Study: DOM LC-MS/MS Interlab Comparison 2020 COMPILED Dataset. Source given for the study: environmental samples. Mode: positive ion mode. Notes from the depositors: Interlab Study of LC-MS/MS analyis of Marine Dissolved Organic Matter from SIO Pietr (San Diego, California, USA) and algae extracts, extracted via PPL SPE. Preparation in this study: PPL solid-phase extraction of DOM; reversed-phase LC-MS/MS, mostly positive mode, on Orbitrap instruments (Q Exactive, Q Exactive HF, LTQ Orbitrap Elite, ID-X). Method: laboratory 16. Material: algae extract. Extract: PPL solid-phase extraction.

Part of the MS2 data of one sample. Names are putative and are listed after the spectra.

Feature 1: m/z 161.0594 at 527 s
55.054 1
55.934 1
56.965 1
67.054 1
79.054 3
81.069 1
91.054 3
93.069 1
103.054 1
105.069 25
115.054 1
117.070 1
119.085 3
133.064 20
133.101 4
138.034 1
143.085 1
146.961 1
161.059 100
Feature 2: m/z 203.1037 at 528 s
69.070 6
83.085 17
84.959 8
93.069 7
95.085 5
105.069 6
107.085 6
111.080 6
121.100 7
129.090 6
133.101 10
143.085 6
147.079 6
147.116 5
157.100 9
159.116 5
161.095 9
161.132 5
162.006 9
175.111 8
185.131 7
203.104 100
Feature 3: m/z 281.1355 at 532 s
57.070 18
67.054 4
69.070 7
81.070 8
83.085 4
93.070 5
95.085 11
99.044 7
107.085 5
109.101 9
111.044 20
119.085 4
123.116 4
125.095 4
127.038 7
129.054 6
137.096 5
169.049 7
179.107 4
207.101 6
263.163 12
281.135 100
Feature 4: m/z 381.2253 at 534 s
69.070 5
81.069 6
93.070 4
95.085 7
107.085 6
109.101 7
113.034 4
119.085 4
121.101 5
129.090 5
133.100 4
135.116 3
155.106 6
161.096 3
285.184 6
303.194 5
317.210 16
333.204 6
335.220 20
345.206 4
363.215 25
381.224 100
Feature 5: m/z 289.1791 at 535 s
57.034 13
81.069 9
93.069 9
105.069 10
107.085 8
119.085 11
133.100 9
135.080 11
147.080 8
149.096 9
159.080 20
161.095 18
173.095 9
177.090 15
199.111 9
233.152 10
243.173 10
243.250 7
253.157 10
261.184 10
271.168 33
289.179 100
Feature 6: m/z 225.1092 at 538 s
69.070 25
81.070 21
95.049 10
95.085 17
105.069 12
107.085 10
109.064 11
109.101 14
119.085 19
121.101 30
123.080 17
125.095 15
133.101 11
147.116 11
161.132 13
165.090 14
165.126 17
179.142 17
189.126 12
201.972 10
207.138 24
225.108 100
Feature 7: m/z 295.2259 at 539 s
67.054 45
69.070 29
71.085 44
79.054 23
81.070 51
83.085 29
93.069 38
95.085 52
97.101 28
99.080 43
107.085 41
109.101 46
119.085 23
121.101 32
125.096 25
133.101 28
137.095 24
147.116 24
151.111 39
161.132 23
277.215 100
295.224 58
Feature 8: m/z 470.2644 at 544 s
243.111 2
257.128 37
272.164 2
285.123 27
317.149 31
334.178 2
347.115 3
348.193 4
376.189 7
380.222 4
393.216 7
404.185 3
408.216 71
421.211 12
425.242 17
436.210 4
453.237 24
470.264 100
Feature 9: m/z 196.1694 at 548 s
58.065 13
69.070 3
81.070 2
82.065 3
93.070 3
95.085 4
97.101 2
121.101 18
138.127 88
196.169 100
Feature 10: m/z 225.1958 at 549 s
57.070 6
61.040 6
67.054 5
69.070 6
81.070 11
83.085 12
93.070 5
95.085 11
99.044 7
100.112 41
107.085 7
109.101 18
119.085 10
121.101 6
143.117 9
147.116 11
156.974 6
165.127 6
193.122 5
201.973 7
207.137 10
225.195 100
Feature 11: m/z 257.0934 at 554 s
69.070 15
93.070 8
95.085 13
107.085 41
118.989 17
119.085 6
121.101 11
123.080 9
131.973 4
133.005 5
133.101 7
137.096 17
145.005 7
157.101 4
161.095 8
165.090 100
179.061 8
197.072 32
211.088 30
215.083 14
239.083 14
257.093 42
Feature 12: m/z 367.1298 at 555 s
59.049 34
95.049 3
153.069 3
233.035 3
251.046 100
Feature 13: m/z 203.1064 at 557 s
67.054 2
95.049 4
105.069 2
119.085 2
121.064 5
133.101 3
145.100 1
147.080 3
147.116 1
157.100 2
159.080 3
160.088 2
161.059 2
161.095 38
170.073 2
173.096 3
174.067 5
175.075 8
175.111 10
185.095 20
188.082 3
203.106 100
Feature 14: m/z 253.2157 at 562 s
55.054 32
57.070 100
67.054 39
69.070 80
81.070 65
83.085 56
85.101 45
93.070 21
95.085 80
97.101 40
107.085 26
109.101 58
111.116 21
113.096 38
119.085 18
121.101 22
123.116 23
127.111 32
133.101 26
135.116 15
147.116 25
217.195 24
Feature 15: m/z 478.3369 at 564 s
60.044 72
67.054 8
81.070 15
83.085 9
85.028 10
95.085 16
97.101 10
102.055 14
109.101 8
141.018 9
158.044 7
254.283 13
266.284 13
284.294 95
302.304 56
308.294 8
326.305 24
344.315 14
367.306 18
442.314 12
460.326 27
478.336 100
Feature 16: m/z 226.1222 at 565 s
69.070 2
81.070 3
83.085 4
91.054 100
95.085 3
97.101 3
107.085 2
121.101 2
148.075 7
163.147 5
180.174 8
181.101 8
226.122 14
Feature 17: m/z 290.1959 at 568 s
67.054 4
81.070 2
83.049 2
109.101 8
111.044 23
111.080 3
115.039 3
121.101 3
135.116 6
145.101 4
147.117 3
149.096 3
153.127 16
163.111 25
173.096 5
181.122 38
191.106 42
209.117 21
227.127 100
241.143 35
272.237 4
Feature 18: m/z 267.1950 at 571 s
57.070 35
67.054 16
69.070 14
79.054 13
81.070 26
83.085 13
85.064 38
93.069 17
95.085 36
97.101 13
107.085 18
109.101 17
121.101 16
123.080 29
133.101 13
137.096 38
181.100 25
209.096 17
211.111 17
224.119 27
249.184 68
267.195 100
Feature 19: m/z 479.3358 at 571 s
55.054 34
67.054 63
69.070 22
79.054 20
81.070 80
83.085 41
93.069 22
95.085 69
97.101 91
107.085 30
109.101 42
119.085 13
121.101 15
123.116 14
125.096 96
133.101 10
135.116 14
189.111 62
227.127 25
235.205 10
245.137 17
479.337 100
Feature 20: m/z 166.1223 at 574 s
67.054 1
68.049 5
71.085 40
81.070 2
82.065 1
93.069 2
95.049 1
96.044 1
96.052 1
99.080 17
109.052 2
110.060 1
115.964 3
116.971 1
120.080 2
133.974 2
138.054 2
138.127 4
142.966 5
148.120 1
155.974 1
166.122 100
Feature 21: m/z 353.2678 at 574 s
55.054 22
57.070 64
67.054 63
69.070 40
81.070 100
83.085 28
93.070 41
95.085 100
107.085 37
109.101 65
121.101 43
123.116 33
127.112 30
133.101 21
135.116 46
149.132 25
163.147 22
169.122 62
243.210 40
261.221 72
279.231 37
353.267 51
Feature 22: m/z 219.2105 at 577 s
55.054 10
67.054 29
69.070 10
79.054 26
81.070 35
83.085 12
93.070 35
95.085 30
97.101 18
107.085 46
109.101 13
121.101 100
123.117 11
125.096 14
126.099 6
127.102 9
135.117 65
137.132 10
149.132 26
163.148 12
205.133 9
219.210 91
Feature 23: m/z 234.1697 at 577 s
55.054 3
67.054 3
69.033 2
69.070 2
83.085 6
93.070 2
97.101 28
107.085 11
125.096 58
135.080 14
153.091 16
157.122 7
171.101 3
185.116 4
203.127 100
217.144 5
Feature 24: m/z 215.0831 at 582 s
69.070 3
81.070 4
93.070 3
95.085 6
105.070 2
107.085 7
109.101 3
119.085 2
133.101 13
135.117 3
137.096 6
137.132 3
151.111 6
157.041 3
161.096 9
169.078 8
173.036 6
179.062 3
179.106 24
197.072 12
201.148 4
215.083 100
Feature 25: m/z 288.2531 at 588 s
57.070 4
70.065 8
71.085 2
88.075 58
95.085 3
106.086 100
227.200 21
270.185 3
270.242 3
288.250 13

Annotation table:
1 (161.0594): The ion is C10H9O2+.
Peaks:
- 79.054 C6H7+ loss of C4H2O2
- 91.054 C7H7+ loss of C3H2O2
- 103.054 C8H7+ loss of C2H2O2
- 105.069 C8H9+ loss of C2O2
- 117.070 C9H9+ loss of CO2
- 133.064 C9H9O+ loss of CO
- 161.059 C10H9O2+ (precursor)
2 (203.1037): The ion is C11H16NaO2+. Another ion of the same compound would help confirm this.
Peaks:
- 69.070 C5H9+ loss of C6H7NaO2
- 83.085 C6H11+ loss of C5H5NaO2
- 93.069 C7H9+ loss of C4H7NaO2
- 95.085 C7H11+ loss of C4H5NaO2
- 105.069 C8H9+ loss of C3H7NaO2
- 107.085 C8H11+ loss of C3H5NaO2
- 111.080 C7H11O+ loss of C4H5NaO
- 121.100 C9H13+ loss of C2H3NaO2
- 129.090 C7H13O2+ loss of C4H3Na
- 133.101 C10H13+ loss of CH3NaO2
- 143.085 C11H11+ loss of H5NaO2
- 147.079 C10H11O+ loss of CH5NaO
- 161.095 C11H13O+ loss of H3NaO
- 203.104 C11H16NaO2+ (precursor)
3 (281.1355): The ion is C13H22NaO5+. Another ion of the same compound would help confirm this.
Peaks:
- 57.070 C4H9+
- 67.054 C5H7+
- 69.070 C5H9+
- 81.070 C6H9+
- 83.085 C6H11+ loss of C7H11NaO5
- 93.070 C7H9+ loss of C6H13NaO5
- 95.085 C7H11+ loss of C6H11NaO5
- 99.044 C5H7O2+ loss of C8H15NaO3
- 107.085 C8H11+ loss of C5H11NaO5
- 109.101 C8H13+ loss of C5H9NaO5
- 111.044 C6H7O2+ loss of C7H15NaO3
- 119.085 C9H11+ loss of C4H11NaO5
- 123.116 C9H15+ loss of C4H7NaO5
- 125.095 C8H13O+ loss of C5H9NaO4
- 127.038 C6H7O3+ loss of C7H15NaO2
- 129.054 C6H9O3+ loss of C7H13NaO2
- 137.096 C9H13O+ loss of C4H9NaO4
- 169.049 C8H9O4+ loss of C5H13NaO
- 179.107 C11H15O2+ loss of C2H7NaO3
- 207.101 C12H15O3+ loss of CH7NaO2
- 281.135 C13H22NaO5+ (precursor)
4 (381.2253): The ion is C21H33O6+.
Peaks:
- 69.070 C5H9+
- 81.069 C6H9+
- 93.070 C7H9+
- 95.085 C7H11+
- 107.085 C8H11+
- 109.101 C8H13+
- 119.085 C9H11+
- 121.101 C9H13+
- 129.090 C7H13O2+
- 133.100 C10H13+
- 135.116 C10H15+
- 155.106 C9H15O2+
- 161.096 C11H13O+
- 285.184 C19H25O2+ loss of C2H8O4
- 303.194 C19H27O3+ loss of C2H6O3
- 317.210 C20H29O3+ loss of CH2O2 + H2O
- 333.204 C20H29O4+ loss of CH4O2
- 335.220 C20H31O4+ loss of CH2O2
- 345.206 C21H29O4+ loss of 2 H2O
- 363.215 C21H31O5+ loss of H2O
- 381.224 C21H33O6+ (precursor)
5 (289.1791): The ion is C18H25O3+.
Peaks:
- 57.034 C3H5O+
- 81.069 C6H9+
- 93.069 C7H9+ loss of C11H16O3
- 105.069 C8H9+ loss of C10H16O3
- 107.085 C8H11+ loss of C10H14O3
- 119.085 C9H11+ loss of C9H14O3
- 133.100 C10H13+ loss of C8H12O3
- 135.080 C9H11O+ loss of C9H14O2
- 147.080 C10H11O+ loss of C8H14O2
- 149.096 C10H13O+ loss of C8H12O2
- 159.080 C11H11O+ loss of C7H14O2
- 161.095 C11H13O+ loss of C7H12O2
- 173.095 C12H13O+ loss of C6H12O2
- 177.090 C11H13O2+ loss of C7H12O
- 199.111 C14H15O+ loss of C4H10O2
- 233.152 C15H21O2+ loss of C3H4O
- 243.173 C17H23O+ loss of CH2O2
- 253.157 C18H21O+ loss of 2 H2O
- 261.184 C17H25O2+ loss of CO
- 271.168 C18H23O2+ loss of H2O
- 289.179 C18H25O3+ (precursor)
6 (225.1092): Likely formula C10H18O4 ([M+Na]+, ion C10H18NaO4+).
Peaks:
- 69.070 C5H9+ loss of C5H9NaO4
- 81.070 C6H9+ loss of C4H9NaO4
- 95.049 C6H7O+ loss of C4H11NaO3
- 95.085 C7H11+ loss of C3H7NaO4
- 105.069 C8H9+ loss of C2H9NaO4
- 107.085 C8H11+ loss of C2H7NaO4
- 109.064 C7H9O+ loss of C3H9NaO3
- 109.101 C8H13+ loss of C2H5NaO4
- 119.085 C9H11+ loss of CH7NaO4
- 121.101 C9H13+ loss of CH5NaO4
- 123.080 C8H11O+ loss of C2H7NaO3
- 125.095 C8H13O+ loss of C2H5NaO3
- 133.101 C10H13+ loss of H5NaO4
- 165.090 C10H13O2+ loss of H5NaO2
- 225.108 C10H18NaO4+ (precursor)
7 (295.2259): Lipid FA 18:3;O (C18H30O3, [M+H]+), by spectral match. Only the carbons, unsaturation and extra oxygens of the chain are known.
Peaks:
- 67.054 C5H7+
- 69.070 C5H9+
- 71.085 C5H11+
- 79.054 C6H7+
- 81.070 C6H9+
- 83.085 C6H11+
- 93.069 C7H9+
- 95.085 C7H11+
- 97.101 C7H13+ loss of C11H18O3
- 99.080 C6H11O+ loss of C12H20O2
- 107.085 C8H11+ loss of C10H20O3
- 109.101 C8H13+ loss of C10H18O3
- 119.085 C9H11+ loss of C9H20O3
- 121.101 C9H13+ loss of C9H18O3
- 125.096 C8H13O+ loss of C10H18O2
- 133.101 C10H13+ loss of C8H18O3
- 137.095 C9H13O+ loss of C9H18O2
- 147.116 C11H15+ loss of C7H16O3
- 151.111 C10H15O+ loss of C8H16O2
- 161.132 C12H17+ loss of C6H14O3
- 277.215 C18H29O2+ loss of H2O
- 295.224 C18H31O3+ (precursor)
8 (470.2644): The ion is C26H36N3O5+.
Peaks:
- 257.128 C15H17N2O2+
- 285.123 C16H17N2O3+ loss of C10H19NO2
- 317.149 C17H21N2O4+ loss of C9H15NO
- 348.193 C23H26NO2+ loss of C3H10N2O3
- 376.189 C24H26NO3+ loss of C2H10N2O2
- 380.222 C24H30NO3+ loss of C2H6N2O2
- 393.216 C24H29N2O3+ loss of C2H7NO2
- 408.216 C25H30NO4+ loss of CH6N2O
- 421.211 C25H29N2O4+ loss of CH7NO
- 425.242 C25H33N2O4+ loss of CH3NO
- 453.237 C26H33N2O5+ loss of NH3
- 470.264 C26H36N3O5+ (precursor)
9 (196.1694): The ion is C12H22NO+.
Peaks:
- 58.065 C3H8N+ loss of C9H14O
- 95.085 C7H11+ loss of C5H11NO
- 121.101 C9H13+ loss of C3H9NO
- 138.127 C9H16N+ loss of C3H6O
- 196.169 C12H22NO+ (precursor)
10 (225.1958): Likely formula C13H24N2O ([M+H]+, ion C13H25N2O+).
Ranked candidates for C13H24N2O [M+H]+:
- Dicyclohexylurea, O=C(NC1CCCCC1)NC1CCCCC1 10%
- other 90%
Peaks:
- 57.070 C4H9+ loss of C9H16N2O
- 67.054 C5H7+ loss of C8H18N2O
- 69.070 C5H9+ loss of C8H16N2O
- 81.070 C6H9+ loss of C7H16N2O
- 83.085 C6H11+ loss of C7H14N2O
- 93.070 C7H9+ loss of C6H16N2O
- 95.085 C7H11+ loss of C6H14N2O
- 100.112 C6H14N+ loss of C7H11NO
- 107.085 C8H11+ loss of C5H14N2O
- 109.101 C8H13+ loss of C5H12N2O
- 119.085 C9H11+ loss of C4H14N2O
- 121.101 C9H13+ loss of C4H12N2O
- 143.117 C7H15N2O+ loss of C6H10
- 147.116 C11H15+ loss of C2H10N2O
- 165.127 C11H17O+ loss of C2H8N2
- 225.195 C13H25N2O+ (precursor)
11 (257.0934): The ion is C13H18ClO3+.
Peaks:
- 69.070 C5H9+ loss of C8H9ClO3
- 93.070 C7H9+ loss of C6H9ClO3
- 95.085 C7H11+ loss of C6H7ClO3
- 107.085 C8H11+ loss of C5H7ClO3
- 118.989 C4H4ClO2+ loss of C9H14O
- 119.085 C9H11+ loss of C4H7ClO3
- 121.101 C9H13+ loss of C4H5ClO3
- 123.080 C8H11O+ loss of C5H7ClO2
- 133.005 C5H6ClO2+ loss of C8H12O
- 133.101 C10H13+ loss of C3H5ClO3
- 137.096 C9H13O+ loss of C4H5ClO2
- 145.005 C6H6ClO2+ loss of C7H12O
- 157.101 C12H13+ loss of CH5ClO3
- 161.095 C11H13O+ loss of C2H5ClO2
- 165.090 C10H13O2+ loss of C3H5ClO
- 179.061 C11H12Cl+ loss of C2H6O3
- 197.072 C11H14ClO+ loss of C2H4O2
- 211.088 C12H16ClO+ loss of CH2O2
- 215.083 C11H16ClO2+ loss of C2H2O
- 239.083 C13H16ClO2+ loss of H2O
- 257.093 C13H18ClO3+ (precursor)
12 (367.1298): Likely formula C18H23O6P ([M+H]+, ion C18H24O6P+).
Peaks:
- 59.049 C3H7O+
- 251.046 C12H12O4P+ loss of C6H12O2
13 (203.1064): The ion is C13H15O2+.
Peaks:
- 67.054 C5H7+ loss of C8H8O2
- 95.049 C6H7O+ loss of C7H8O
- 105.069 C8H9+ loss of C5H6O2
- 119.085 C9H11+ loss of C4H4O2
- 121.064 C8H9O+ loss of C5H6O
- 133.101 C10H13+ loss of C3H2O2
- 147.080 C10H11O+ loss of C3H4O
- 157.100 C12H13+ loss of CH2O2
- 159.080 C11H11O+ loss of C2H4O
- 161.059 C10H9O2+ loss of C3H6
- 161.095 C11H13O+ loss of C2H2O
- 173.096 C12H13O+ loss of CH2O
- 174.067 C11H10O2+•
- 175.075 C11H11O2+ loss of C2H4
- 175.111 C12H15O+ loss of CO
- 185.095 C13H13O+ loss of H2O
- 203.106 C13H15O2+ (precursor)
14 (253.2157): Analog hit: FA 18:1 | [M+H]+ | delta -30.0470 | -C2H6. 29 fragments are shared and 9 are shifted. Formula C16H28O2, [M+H]+. The scaffold is a hypothesis.
Peaks:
- 55.054 C4H7+ loss of C12H22O2
- 57.070 C4H9+ loss of C12H20O2
- 67.054 C5H7+ loss of C11H22O2
- 69.070 C5H9+ loss of C11H20O2
- 81.070 C6H9+ loss of C10H20O2
- 83.085 C6H11+ loss of C10H18O2
- 85.101 C6H13+ loss of C10H16O2
- 93.070 C7H9+ loss of C9H20O2
- 95.085 C7H11+ loss of C9H18O2
- 97.101 C7H13+ loss of C9H16O2
- 107.085 C8H11+ loss of C8H18O2
- 109.101 C8H13+ loss of C8H16O2
- 111.116 C8H15+ loss of C8H14O2
- 113.096 C7H13O+ loss of C9H16O
- 119.085 C9H11+ loss of C7H18O2
- 121.101 C9H13+ loss of C7H16O2
- 123.116 C9H15+ loss of C7H14O2
- 127.111 C8H15O+ loss of C8H14O
- 133.101 C10H13+ loss of C6H16O2
- 135.116 C10H15+ loss of C6H14O2
- 217.195 C16H25+ loss of 2 H2O
15 (478.3369): The ion is C24H48NO8+.
Peaks:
- 60.044 C2H6NO+
- 67.054 C5H7+
- 81.070 C6H9+
- 83.085 C6H11+
- 85.028 C4H5O2+
- 95.085 C7H11+
- 97.101 C7H13+
- 102.055 C4H8NO2+
- 109.101 C8H13+
- 141.018 C6H5O4+
- 158.044 C6H8NO4+
- 254.283 C17H36N+
- 266.284 C18H36N+
- 284.294 C18H38NO+ loss of C6H10O7
- 302.304 C18H40NO2+ loss of C6H8O6
- 308.294 C20H38NO+ loss of C4H10O7
- 326.305 C20H40NO2+ loss of C4H8O6
- 344.315 C20H42NO3+ loss of C4H6O5
- 442.314 C24H44NO6+ loss of 2 H2O
- 460.326 C24H46NO7+ loss of H2O
- 478.336 C24H48NO8+ (precursor)
16 (226.1222): The ion is C15H16NO+.
Peaks:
- 83.085 C6H11+ loss of C9H5NO
- 91.054 C7H7+ loss of C8H9NO
- 148.075 C9H10NO+ loss of C6H6
- 181.101 C14H13+ loss of CH3NO
- 226.122 C15H16NO+ (precursor)
17 (290.1959): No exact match. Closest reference: 4-Oxododecanedioic acid, O=C(O)CCCCCCCC(=O)CCC(=O)O ([M+NH4]+ 262.1649), shifted by +28.0313 (+C2H4). (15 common, 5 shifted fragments) Formula C14H24O5, [M+NH4]+. The formula is firmer than the structure.
Peaks:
- 83.049 C5H7O+
- 109.101 C8H13+ loss of C6H15NO5
- 111.044 C6H7O2+ loss of C8H21NO3
- 111.080 C7H11O+ loss of C7H17NO4
- 121.101 C9H13+ loss of C5H15NO5
- 135.116 C10H15+ loss of C4H13NO5
- 145.101 C11H13+ loss of C3H15NO5
- 147.117 C11H15+ loss of C3H13NO5
- 149.096 C10H13O+ loss of C4H15NO4
- 153.127 C10H17O+ loss of C4H11NO4
- 163.111 C11H15O+ loss of C3H13NO4
- 173.096 C12H13O+ loss of C2H15NO4
- 181.122 C11H17O2+ loss of C3H11NO3
- 191.106 C12H15O2+ loss of C2H13NO3
- 209.117 C12H17O3+ loss of C2H11NO2
- 227.127 C12H19O4+ loss of C2H9NO
18 (267.1950): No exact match. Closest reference: FA 18:3;O ([M+H]+ 295.2268), shifted by -28.0313 (-C2H4). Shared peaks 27, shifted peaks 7. Formula C16H26O3, [M+H]+. The formula is firmer than the structure.
Peaks:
- 57.070 C4H9+
- 67.054 C5H7+
- 69.070 C5H9+ loss of C11H18O3
- 79.054 C6H7+ loss of C10H20O3
- 81.070 C6H9+ loss of C10H18O3
- 83.085 C6H11+ loss of C10H16O3
- 85.064 C5H9O+ loss of C11H18O2
- 93.069 C7H9+ loss of C9H18O3
- 95.085 C7H11+ loss of C9H16O3
- 97.101 C7H13+ loss of C9H14O3
- 107.085 C8H11+ loss of C8H16O3
- 109.101 C8H13+ loss of C8H14O3
- 121.101 C9H13+ loss of C7H14O3
- 123.080 C8H11O+ loss of C8H16O2
- 133.101 C10H13+ loss of C6H14O3
- 137.096 C9H13O+ loss of C7H14O2
- 249.184 C16H25O2+ loss of H2O
- 267.195 C16H27O3+ (precursor)
19 (479.3358): The ion is C28H47O6+.
Peaks:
- 55.054 C4H7+
- 67.054 C5H7+
- 69.070 C5H9+
- 79.054 C6H7+
- 81.070 C6H9+
- 83.085 C6H11+
- 93.069 C7H9+
- 95.085 C7H11+
- 97.101 C7H13+
- 107.085 C8H11+
- 109.101 C8H13+
- 119.085 C9H11+
- 121.101 C9H13+
- 123.116 C9H15+
- 125.096 C8H13O+
- 133.101 C10H13+
- 135.116 C10H15+
- 189.111 C9H17O4+
- 227.127 C12H19O4+
- 235.205 C16H27O+
- 245.137 C12H21O5+
- 479.337 C28H47O6+ (precursor)
20 (166.1223): The ion is C10H16NO+.
Peaks:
- 68.049 C4H6N+ loss of C6H10O
- 71.085 C5H11+ loss of C5H5NO
- 81.070 C6H9+ loss of C4H7NO
- 93.069 C7H9+ loss of C3H7NO
- 99.080 C6H11O+ loss of C4H5N
- 120.080 C8H10N+ loss of C2H6O
- 138.127 C9H16N+ loss of CO
- 166.122 C10H16NO+ (precursor)
21 (353.2678): The ion is C21H37O4+.
Peaks:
- 55.054 C4H7+
- 57.070 C4H9+
- 67.054 C5H7+
- 69.070 C5H9+
- 81.070 C6H9+
- 83.085 C6H11+
- 93.070 C7H9+
- 95.085 C7H11+
- 107.085 C8H11+
- 109.101 C8H13+
- 121.101 C9H13+
- 123.116 C9H15+
- 127.112 C8H15O+
- 133.101 C10H13+
- 135.116 C10H15+
- 149.132 C11H17+
- 163.147 C12H19+ loss of C9H18O4
- 169.122 C10H17O2+ loss of C11H20O2
- 243.210 C18H27+ loss of C3H10O4
- 261.221 C18H29O+ loss of C3H8O3
- 279.231 C18H31O2+ loss of C3H6O2
- 353.267 C21H37O4+ (precursor)
22 (219.2105): The ion is C16H27+. Possibly formed in the source.
Peaks:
- 55.054 C4H7+ loss of C12H20
- 67.054 C5H7+ loss of C11H20
- 69.070 C5H9+ loss of C11H18
- 79.054 C6H7+ loss of C10H20
- 81.070 C6H9+ loss of C10H18
- 83.085 C6H11+ loss of C10H16
- 93.070 C7H9+ loss of C9H18
- 95.085 C7H11+ loss of C9H16
- 97.101 C7H13+ loss of C9H14
- 107.085 C8H11+ loss of C8H16
- 109.101 C8H13+ loss of C8H14
- 121.101 C9H13+ loss of C7H14
- 123.117 C9H15+ loss of C7H12
- 135.117 C10H15+ loss of C6H12
- 137.132 C10H17+ loss of C6H10
- 149.132 C11H17+ loss of C5H10
- 163.148 C12H19+ loss of C4H8
- 219.210 C16H27+ (precursor)
23 (234.1697): The ion is C11H24NO4+.
Peaks:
- 83.085 C6H11+ loss of C5H13NO4
- 97.101 C7H13+ loss of C4H11NO4
- 107.085 C8H11+ loss of C3H13NO4
- 125.096 C8H13O+ loss of C3H11NO3
- 135.080 C9H11O+ loss of C2H13NO3
- 153.091 C9H13O2+ loss of C2H11NO2
- 157.122 C9H17O2+ loss of C2H7NO2
- 185.116 C10H17O3+ loss of CH7NO
- 203.127 C10H19O4+ loss of CH5N
- 217.144 C11H21O4+ loss of NH3
24 (215.0831): Likely formula C11H15ClO2 ([M+H]+, ion C11H16ClO2+).
Peaks:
- 69.070 C5H9+ loss of C6H7ClO2
- 81.070 C6H9+ loss of C5H7ClO2
- 93.070 C7H9+ loss of C4H7ClO2
- 95.085 C7H11+ loss of C4H5ClO2
- 105.070 C8H9+ loss of C3H7ClO2
- 107.085 C8H11+ loss of C3H5ClO2
- 109.101 C8H13+ loss of C3H3ClO2
- 119.085 C9H11+ loss of C2H5ClO2
- 133.101 C10H13+ loss of CH3ClO2
- 135.117 C10H15+ loss of CHClO2
- 137.096 C9H13O+ loss of C2H3ClO
- 151.111 C10H15O+ loss of CHClO
- 157.041 C8H10ClO+ loss of C3H6O
- 161.096 C11H13O+ loss of H3ClO
- 169.078 C10H14Cl+ loss of CH2O2
- 173.036 C8H10ClO2+ loss of C3H6
- 179.062 C11H12Cl+ loss of 2 H2O
- 179.106 C11H15O2+ loss of HCl
- 197.072 C11H14ClO+ loss of H2O
- 215.083 C11H16ClO2+ (precursor)
25 (288.2531): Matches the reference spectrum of Lauryl diethanolamide. Formula C16H33NO3, ion [M+H]+, structure C(CCCCCCCCC)CC(=O)N(CCO)CCO. The spectrum does not place double bonds or branches.
Peaks:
- 57.070 C4H9+
- 70.065 C4H8N+
- 71.085 C5H11+
- 88.075 C4H10NO+
- 95.085 C7H11+ loss of C9H23NO3
- 106.086 C4H12NO2+ loss of C12H22O
- 227.200 C14H27O2+ loss of C2H7NO
- 270.242 C16H32NO2+ loss of H2O
- 288.250 C16H34NO3+ (precursor)
